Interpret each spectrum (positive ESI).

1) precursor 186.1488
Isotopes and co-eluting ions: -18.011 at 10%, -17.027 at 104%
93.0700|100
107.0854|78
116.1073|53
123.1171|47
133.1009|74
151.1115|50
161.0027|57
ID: Composition C10H20NO2+; not identified further. RT 1311 s. Collision energy 40.
Fragment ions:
151.1115 C10H15O+ loss of H2O + NH3
133.1009 C10H13+ loss of 2 H2O + NH3
123.1171 C9H15+ loss of CH5NO2
107.0854 C8H11+ loss of C2H9NO2
93.0700 C7H9+ loss of C3H11NO2

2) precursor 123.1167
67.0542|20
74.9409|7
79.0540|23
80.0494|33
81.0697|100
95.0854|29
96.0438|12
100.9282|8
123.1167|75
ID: Composition C9H15+; not identified further. RT 1312 s. Collision energy 40.
Fragment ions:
123.1167 C9H15+ precursor
95.0854 C7H11+ loss of C2H4
81.0697 C6H9+ loss of C3H6
79.0540 C6H7+ loss of C3H8
67.0542 C5H7+ loss of C4H8

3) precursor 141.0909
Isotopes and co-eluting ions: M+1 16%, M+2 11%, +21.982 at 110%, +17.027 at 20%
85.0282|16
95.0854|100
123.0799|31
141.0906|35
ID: Composition C8H13O2+; not identified further. RT 1312 s. Collision energy 40.
Fragment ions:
141.0906 C8H13O2+ precursor
123.0799 C8H11O+ loss of H2O
95.0854 C7H11+ loss of CH2O2
85.0282 C4H5O2+ loss of C4H8

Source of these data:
Instrument: Thermo Q Exactive HF-X Orbitrap
Method: data-dependent MS/MS, positive mode
Run type: pooled QC
Sample: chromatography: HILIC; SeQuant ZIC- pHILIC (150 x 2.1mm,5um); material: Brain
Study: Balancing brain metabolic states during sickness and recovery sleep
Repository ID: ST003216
